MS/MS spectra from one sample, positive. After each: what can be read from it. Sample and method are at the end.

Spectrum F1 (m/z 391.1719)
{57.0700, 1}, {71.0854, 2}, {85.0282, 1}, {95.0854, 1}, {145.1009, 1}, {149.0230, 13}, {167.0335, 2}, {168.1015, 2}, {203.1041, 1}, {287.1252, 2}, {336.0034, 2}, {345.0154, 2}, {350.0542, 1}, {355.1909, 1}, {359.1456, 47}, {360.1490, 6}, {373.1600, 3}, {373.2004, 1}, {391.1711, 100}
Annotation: Fragments: 373.1600 C19H26NaO6+, 359.1456 C18H24NaO6+, 149.0230 C8H5O3+. C19H28NaO7+; most likely C19H28O7 as [M+Na]+. No structure assigned. RT 4.3 min.

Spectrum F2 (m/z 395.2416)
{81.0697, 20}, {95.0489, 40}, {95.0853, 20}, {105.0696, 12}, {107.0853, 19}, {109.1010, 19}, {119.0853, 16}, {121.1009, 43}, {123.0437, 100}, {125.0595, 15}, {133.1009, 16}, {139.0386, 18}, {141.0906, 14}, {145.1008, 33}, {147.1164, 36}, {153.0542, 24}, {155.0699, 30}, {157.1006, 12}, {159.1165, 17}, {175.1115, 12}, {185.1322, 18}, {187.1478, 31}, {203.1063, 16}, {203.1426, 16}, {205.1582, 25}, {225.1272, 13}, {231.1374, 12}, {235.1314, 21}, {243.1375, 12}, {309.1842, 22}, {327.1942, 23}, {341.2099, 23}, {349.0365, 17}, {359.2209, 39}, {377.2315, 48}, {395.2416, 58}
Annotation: Fragments: 377.2315 C22H33O5+, 359.2209 C22H31O4+, 147.1164 C11H15+, 145.1008 C11H13+, 123.0437 C7H7O2+, 95.0489 C6H7O+. The ion is C22H35O6+. Class: Prenol lipids. RT 4.3 min.

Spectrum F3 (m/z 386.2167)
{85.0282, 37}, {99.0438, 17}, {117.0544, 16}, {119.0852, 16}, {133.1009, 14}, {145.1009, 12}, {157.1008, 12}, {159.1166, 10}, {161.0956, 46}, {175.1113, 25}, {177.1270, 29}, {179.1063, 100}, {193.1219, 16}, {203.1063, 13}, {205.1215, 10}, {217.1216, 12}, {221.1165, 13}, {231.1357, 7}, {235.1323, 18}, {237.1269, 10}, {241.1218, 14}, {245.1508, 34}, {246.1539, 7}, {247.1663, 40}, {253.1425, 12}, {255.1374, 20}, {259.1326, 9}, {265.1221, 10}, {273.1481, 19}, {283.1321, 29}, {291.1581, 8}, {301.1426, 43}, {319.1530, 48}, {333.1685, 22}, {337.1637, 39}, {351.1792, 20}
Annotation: Main product ions: 319.1530 C18H23O5+, 179.1063 C11H15O2+, 161.0956 C11H13O+. C19H32NO7+; most likely C19H28O7 as [M+NH4]+. No structure assigned. RT 4.3 min.

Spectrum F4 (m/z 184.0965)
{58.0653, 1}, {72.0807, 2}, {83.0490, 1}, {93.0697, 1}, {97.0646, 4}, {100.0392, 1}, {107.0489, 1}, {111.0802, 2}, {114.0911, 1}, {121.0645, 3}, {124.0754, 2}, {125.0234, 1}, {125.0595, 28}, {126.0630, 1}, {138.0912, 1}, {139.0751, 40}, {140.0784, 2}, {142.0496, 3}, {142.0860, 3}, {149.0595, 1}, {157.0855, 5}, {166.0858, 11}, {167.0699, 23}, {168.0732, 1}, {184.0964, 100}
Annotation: C9H14NO3+; most likely C9H13NO3 as [M+H]+. No structure assigned. RT 4.3 min.
Structure candidates for C9H13NO3 [M+H]+, most likely first: 3-Aipta, CC(=O)C1=C(O)C(C(C)C)NC1=O 0.15; not listed 0.85

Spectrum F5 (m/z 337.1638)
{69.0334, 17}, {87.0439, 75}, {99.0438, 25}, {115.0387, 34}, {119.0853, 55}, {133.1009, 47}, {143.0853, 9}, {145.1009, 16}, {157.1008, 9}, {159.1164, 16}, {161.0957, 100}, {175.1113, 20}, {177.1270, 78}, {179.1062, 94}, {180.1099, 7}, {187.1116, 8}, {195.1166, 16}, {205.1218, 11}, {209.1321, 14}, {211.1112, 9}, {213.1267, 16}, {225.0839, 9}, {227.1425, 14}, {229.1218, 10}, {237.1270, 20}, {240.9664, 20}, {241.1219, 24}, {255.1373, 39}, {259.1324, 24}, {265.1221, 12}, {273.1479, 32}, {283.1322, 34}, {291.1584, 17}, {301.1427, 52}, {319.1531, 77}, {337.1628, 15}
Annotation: Main product ions: 319.1531 C18H23O5+, 179.1062 C11H15O2+, 177.1270 C12H17O+, 161.0957 C11H13O+, 119.0853 C9H11+, 87.0439 C4H7O2+. The ion is C18H25O6+. RT 4.3 min.

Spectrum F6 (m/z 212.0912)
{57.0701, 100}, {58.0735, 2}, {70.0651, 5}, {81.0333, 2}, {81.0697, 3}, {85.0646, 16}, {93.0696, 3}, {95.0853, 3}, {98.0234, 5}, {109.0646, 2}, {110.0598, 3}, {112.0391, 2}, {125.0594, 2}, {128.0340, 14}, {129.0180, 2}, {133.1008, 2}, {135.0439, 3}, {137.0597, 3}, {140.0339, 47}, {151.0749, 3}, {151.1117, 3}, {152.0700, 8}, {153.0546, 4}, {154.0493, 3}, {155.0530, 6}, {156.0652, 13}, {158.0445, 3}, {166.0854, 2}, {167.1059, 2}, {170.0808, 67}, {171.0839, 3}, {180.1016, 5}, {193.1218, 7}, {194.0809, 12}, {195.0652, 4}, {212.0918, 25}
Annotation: Fragment formulas: 170.0808 C8H12NO3+, 140.0339 C6H6NO3+, 57.0701 C4H9+. The ion is C10H14NO4+. RT 4.4 min.

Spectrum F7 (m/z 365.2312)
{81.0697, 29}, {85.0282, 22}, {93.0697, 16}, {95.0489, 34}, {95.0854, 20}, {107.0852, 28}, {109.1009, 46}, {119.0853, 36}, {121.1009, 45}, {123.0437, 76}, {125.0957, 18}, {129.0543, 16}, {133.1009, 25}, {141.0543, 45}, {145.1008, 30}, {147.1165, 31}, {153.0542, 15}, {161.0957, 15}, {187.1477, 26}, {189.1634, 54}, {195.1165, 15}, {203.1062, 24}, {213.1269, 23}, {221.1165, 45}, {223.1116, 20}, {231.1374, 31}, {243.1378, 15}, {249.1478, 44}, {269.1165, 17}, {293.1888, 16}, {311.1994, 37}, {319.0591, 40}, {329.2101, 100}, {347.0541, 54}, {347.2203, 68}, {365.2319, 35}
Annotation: Assigned ions: 329.2101 C21H29O3+, 123.0437 C7H7O2+. The ion is C21H33O5+. RT 4.4 min.

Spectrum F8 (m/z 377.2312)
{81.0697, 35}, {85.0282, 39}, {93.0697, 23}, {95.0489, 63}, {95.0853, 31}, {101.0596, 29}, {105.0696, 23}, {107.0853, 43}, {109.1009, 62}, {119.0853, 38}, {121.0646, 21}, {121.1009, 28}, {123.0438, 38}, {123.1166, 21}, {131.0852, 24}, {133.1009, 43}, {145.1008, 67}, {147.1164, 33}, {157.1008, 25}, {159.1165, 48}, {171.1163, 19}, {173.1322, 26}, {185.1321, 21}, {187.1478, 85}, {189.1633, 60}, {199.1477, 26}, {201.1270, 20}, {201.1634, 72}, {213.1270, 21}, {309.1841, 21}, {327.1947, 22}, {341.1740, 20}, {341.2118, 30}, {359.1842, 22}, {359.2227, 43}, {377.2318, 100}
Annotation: Fragments: 201.1634 C15H21+, 187.1478 C14H19+. The ion is C22H33O5+. Class: Prenol lipids. RT 4.4 min.

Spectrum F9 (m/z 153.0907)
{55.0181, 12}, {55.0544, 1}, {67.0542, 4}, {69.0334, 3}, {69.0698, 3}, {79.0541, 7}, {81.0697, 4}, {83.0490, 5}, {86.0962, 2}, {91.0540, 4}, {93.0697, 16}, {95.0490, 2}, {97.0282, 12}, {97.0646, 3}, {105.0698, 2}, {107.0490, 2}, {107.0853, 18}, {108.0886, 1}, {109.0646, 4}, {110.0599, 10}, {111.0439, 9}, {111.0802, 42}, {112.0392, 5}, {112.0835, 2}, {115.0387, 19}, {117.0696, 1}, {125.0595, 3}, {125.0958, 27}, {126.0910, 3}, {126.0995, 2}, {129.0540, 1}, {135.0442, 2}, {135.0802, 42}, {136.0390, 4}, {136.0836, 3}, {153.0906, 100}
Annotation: Fragment formulas: 135.0802 C9H11O+, 125.0958 C8H13O+, 111.0802 C7H11O+, 107.0853 C8H11+, 97.0282 C5H5O2+, 93.0697 C7H9+. The ion is C9H13O2+. RT 4.5 min.

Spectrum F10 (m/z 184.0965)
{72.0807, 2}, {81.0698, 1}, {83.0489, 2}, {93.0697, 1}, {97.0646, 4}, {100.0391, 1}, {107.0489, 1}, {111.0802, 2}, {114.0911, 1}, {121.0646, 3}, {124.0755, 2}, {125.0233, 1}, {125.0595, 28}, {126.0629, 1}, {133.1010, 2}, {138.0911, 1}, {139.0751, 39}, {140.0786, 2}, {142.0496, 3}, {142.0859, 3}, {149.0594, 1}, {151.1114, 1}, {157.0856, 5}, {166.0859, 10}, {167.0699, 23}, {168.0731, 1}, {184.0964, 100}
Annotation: Fragments: 139.0751 C8H11O2+, 125.0595 C7H9O2+. C9H14NO3+; most likely C9H13NO3 as [M+H]+. No structure assigned. RT 4.5 min.
Structure candidates for C9H13NO3 [M+H]+, most likely first: 3-Aipta, CC(=O)C1=C(O)C(C(C)C)NC1=O 0.15; not listed 0.85

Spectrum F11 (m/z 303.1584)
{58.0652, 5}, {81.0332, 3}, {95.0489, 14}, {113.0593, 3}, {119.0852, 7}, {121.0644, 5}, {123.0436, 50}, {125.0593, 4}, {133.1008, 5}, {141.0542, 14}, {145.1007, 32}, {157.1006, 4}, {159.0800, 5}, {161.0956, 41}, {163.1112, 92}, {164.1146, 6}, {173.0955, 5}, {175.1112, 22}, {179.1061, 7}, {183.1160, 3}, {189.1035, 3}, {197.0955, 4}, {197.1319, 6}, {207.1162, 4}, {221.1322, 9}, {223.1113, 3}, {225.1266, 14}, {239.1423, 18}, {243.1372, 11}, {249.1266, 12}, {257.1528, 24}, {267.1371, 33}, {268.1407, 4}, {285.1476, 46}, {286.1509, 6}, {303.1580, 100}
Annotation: Peaks explained: 163.1112 C11H15O+, 123.0436 C7H7O2+. The ion is C18H23O4+. RT 4.5 min.

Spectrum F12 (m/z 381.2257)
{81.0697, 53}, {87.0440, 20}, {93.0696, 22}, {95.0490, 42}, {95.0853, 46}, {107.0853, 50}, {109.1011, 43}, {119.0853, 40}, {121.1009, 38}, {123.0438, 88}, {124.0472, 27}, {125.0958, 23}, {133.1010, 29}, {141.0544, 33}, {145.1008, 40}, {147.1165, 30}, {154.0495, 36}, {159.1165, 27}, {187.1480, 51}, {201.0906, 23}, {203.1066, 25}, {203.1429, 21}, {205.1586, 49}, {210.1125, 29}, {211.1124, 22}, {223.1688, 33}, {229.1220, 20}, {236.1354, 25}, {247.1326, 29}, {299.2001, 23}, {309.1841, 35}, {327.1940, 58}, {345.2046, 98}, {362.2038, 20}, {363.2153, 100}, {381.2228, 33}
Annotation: The ion is C21H33O6+. RT 4.5 min.

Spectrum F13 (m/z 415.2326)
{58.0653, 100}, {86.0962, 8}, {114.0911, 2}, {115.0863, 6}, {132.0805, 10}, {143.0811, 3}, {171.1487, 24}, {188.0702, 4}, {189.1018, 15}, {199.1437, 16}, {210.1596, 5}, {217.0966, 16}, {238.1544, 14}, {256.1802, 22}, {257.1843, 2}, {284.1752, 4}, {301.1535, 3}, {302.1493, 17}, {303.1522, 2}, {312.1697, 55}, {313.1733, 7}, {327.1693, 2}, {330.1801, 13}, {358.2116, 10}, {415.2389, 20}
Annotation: Fragment formulas: 312.1697 C18H22N3O2+, 171.1487 C9H19N2O+, 58.0653 C3H8N+. Level 2: Tentoxin | C22H30N4O4 | [M+H]+ | c1cccc(C=C2C(=O)NCC(=O)N(C)C(C)C(=O)NC(CC(C)C)C(=O)N2C)c1 Stereochemistry is not determined. Belongs to Organic acids and derivatives > Carboxylic acids and derivatives. RT 4.5 min.

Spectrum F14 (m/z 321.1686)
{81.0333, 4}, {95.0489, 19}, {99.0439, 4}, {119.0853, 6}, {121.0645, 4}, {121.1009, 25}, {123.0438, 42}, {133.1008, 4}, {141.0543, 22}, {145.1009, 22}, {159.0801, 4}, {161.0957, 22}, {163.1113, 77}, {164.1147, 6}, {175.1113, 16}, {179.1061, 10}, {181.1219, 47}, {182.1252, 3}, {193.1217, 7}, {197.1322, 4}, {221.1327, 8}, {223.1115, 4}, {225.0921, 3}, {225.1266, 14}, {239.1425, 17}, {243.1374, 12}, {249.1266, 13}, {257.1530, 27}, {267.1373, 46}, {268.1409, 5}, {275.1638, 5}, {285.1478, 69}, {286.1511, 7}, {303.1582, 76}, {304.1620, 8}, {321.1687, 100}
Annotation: Fragments: 303.1582 C18H23O4+, 285.1478 C18H21O3+, 163.1113 C11H15O+. The ion is C18H25O5+. RT 4.5 min.

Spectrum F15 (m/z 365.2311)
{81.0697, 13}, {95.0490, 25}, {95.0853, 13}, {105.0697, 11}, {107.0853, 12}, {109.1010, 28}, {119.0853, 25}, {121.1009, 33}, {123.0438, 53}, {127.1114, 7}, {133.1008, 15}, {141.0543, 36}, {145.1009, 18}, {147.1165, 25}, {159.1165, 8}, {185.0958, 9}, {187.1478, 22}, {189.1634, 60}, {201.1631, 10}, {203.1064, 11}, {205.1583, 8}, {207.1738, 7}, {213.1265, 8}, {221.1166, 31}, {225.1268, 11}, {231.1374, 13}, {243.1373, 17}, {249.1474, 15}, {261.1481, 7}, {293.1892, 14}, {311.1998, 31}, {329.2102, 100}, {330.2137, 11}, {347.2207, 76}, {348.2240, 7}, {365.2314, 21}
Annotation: Fragment formulas: 347.2207 C21H31O4+, 329.2102 C21H29O3+. The ion is C21H33O5+. RT 4.6 min.

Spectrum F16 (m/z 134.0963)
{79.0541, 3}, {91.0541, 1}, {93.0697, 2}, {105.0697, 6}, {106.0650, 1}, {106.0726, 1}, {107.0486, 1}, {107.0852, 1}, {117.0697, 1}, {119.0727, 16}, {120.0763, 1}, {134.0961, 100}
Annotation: Fragment formulas: 107.0852 C8H11+, 106.0650 C7H8N+, 105.0697 C8H9+, 93.0697 C7H9+, 91.0541 C7H7+, 79.0541 C6H7+. The ion is C9H12N+. RT 4.6 min.
Structure candidates, most likely first: Halostachine, CNCC(O)c1ccccc1 as [M+H-H2O]+ 0.08; 2-methyl-1H-azonine, Cc1ccccccc[nH]1 as [M+H]+ 0.06; 3-methyl-1H-azonine, Cc1cccccc[nH]c1 as [M+H]+ 0.04; not listed 0.82

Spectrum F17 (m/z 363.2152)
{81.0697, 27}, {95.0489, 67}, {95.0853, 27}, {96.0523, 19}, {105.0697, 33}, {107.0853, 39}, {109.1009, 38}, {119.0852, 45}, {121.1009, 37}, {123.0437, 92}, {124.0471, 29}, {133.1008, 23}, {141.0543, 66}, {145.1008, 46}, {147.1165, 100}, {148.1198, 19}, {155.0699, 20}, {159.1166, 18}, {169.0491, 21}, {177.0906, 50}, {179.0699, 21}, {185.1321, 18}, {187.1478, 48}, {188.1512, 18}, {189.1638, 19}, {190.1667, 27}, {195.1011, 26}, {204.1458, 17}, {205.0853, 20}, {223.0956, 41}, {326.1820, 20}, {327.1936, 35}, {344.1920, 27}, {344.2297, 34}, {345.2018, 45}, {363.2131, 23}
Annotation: Fragment formulas: 147.1165 C11H15+, 123.0437 C7H7O2+, 95.0489 C6H7O+. C21H31O5+; most likely C21H30O5 as [M+H]+. No structure assigned. RT 4.6 min.

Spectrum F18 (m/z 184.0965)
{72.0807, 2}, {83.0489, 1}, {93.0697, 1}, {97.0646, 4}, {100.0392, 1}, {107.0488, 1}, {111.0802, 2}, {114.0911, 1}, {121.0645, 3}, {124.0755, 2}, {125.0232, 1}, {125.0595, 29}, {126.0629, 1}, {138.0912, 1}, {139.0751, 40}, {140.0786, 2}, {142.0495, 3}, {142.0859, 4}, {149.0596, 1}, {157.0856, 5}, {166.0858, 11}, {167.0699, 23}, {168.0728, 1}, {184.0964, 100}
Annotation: Assigned ions: 167.0699 C9H11O3+, 166.0858 C9H12NO2+, 157.0856 C8H13O3+, 139.0751 C8H11O2+, 125.0595 C7H9O2+, 97.0646 C6H9O+. The ion is C9H14NO3+. RT 4.6 min.

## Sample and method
Organism: Alternaria
Mass spectrometer: Q Exactive
Study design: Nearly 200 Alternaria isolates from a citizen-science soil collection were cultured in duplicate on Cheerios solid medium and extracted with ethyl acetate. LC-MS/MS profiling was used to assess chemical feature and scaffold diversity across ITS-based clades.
Time: 3 weeks
Extract: ethyl acetate
Method: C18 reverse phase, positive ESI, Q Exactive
Material: fungal culture extract
Data set: Chemical and Genetic Fungal Diversity
Keywords: LCMS, ALTERNARIA
